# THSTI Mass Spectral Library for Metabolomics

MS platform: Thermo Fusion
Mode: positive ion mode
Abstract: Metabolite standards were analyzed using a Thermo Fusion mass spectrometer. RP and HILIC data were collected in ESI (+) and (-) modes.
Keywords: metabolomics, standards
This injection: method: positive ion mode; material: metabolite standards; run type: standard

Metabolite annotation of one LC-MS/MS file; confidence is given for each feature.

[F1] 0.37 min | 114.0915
(79.0542,14) C6H7+ | (91.0570,2) | (96.0808,10) C6H10N+ | (114.0912,100) C6H12NO+ (precursor)
ID: Ion C6H12NO+, likely [M+H]+ of C6H11NO; structure open. Estimated probability 0.90.
Possible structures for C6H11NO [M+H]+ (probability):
- 6-aminobicyclo[3.1.0]hexan-2-ol, NC1C2CCC(O)C12, p=7%
- 1-amino-3-cycloprop-2-en-1-ylpropan-2-ol, NCC(O)CC1C=C1, p=4%
- 8-oxa-3-azabicyclo[3.2.1]octane, C1CC2CNCC1O2, p=3%
- something else, p=86%

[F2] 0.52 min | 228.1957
(67.0543,18) C5H7+ | (79.0543,9) C6H7+ | (81.0699,50) C6H9+ | (83.0856,27) C6H11+
(85.0648,4) C5H9O+ | (91.0543,8) C7H7+ | (93.0699,13) C7H9+ | (95.0855,100) C7H11+
(97.0648,5) C6H9O+ | (97.1012,16) C7H13+ | (105.0699,6) C8H9+ | (107.0855,7) C8H11+
(109.1012,48) C8H13+ | (111.0805,6) C7H11O+ | (119.0855,13) C9H11+ | (121.1011,3)
(123.0804,3) | (123.1168,6) C9H15+ | (133.1011,15) C10H13+ | (135.1167,4)
(137.0960,5) | (147.1166,8) C11H15+ | (149.1323,5) C11H17+ | (151.1479,6) C11H19+
(175.1479,35) C13H19+ | (193.1584,11) C13H21O+ | (211.1688,3) | (228.1955,2) C13H26NO2+ (precursor)
ID: Ion formula C13H26NO2+; adduct and structure open. Likely class: Fatty Acyls. Estimated probability 1.00.

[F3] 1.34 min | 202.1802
(81.0699,4) C6H9+ | (84.0808,13) C5H10N+ tetrahydropyridinium (piperidine type) | (85.0648,12) C5H9O+ | (102.0913,100) C5H12NO+
(123.1167,5) C9H15+ | (202.1797,88) C11H24NO2+ (precursor)
ID: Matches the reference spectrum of 4-Hydroxy-1-(2-hydroxyethyl)-2,2,6,6-tetramethylpiperidine. Formula C11H23NO2, ion [M+H]+, structure OC1CC(C)(C)N(CCO)C(C)(C)C1.

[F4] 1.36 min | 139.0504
(54.9239,3) | (66.0337,4) C4H4N+ | (68.0494,3) C4H6N+ | (93.0447,84) C5H5N2+
(95.0604,27) C5H7N2+ | (97.0395,6) C4H5N2O+ | (98.0897,3) | (121.0395,100) C6H5N2O+
(123.1581,2) | (139.0500,67) C6H7N2O2+ (precursor)
ID: C6H6N2O2, seen as [M+H]+. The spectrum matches Urocanic acid, O=C(O)C=Cc1c[nH]cn1 (MSI level 2). (Organoheterocyclic compounds / Azoles)

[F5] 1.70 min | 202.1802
(55.0329,3) | (64.9603,3) | (67.0541,5) C5H7+ | (81.0699,30) C6H9+
(83.0857,3) C6H11+ | (84.0807,12) C5H10N+ tetrahydropyridinium (piperidine type) | (85.0648,18) C5H9O+ | (95.0853,5) C7H11+
(102.0913,100) C5H12NO+ | (106.8776,3) | (123.1167,30) C9H15+ | (146.1172,8) C7H16NO2+
(150.0100,3) | (168.1757,3) | (202.1797,93) C11H24NO2+ (precursor)
ID: Putatively 4-Hydroxy-1-(2-hydroxyethyl)-2,2,6,6-tetramethylpiperidine (C11H23NO2, [M+H]+): CC1(C)CC(O)CC(C)(C)N1CCO

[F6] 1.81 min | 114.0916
(51.9654,2) | (69.0697,5) C5H9+ | (79.0543,12) C6H7+ | (92.9530,2)
(96.0807,10) C6H10N+ | (97.0648,2) C6H9O+ | (114.0912,100) C6H12NO+ (precursor)
ID: Ion formula C6H12NO+; adduct and structure open. Estimated probability 1.00.

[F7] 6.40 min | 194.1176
(53.0636,4) | (83.0104,4) | (107.0491,56) C7H7O+ | (116.9695,4)
(135.0439,100) C8H7O2+ | (176.1169,3) | (188.8700,4) | (194.1172,64) C11H16NO2+ (precursor)
ID: Ion formula C11H16NO2+; adduct and structure open. Estimated probability 0.99.

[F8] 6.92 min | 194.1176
(77.0721,7) | (107.0491,46) C7H7O+ | (135.0439,100) C8H7O2+ | (160.1223,6)
(194.1169,58) C11H16NO2+ (precursor)
ID: Ion formula C11H16NO2+; adduct and structure open. Estimated probability 1.00.

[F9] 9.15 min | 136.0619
(95.0458,5) | (119.0348,26) C5H3N4+ | (119.0770,7) | (136.0615,100) C5H6N5+ (precursor)
ID: Ion formula C5H6N5+; adduct and structure open. Estimated probability 1.00.

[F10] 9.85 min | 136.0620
(92.0243,8) C4H2N3+ | (119.0349,20) C5H3N4+ | (136.0616,100) C5H6N5+ (precursor)
ID: Ion formula C5H6N5+; adduct and structure open. Estimated probability 1.00.

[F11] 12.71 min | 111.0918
(54.9131,5) | (70.0651,29) C4H8N+ | (103.1063,5) | (111.0916,100) C6H11N2+ (precursor)
ID: Ion formula C6H11N2+; adduct and structure open. Estimated probability 0.99.

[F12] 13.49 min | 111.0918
(61.9389,4) | (62.9710,4) | (70.0652,28) C4H8N+ | (90.0340,5)
(111.0916,100) C6H11N2+ (precursor)
ID: Ion formula C6H11N2+; adduct and structure open. Estimated probability 0.99.
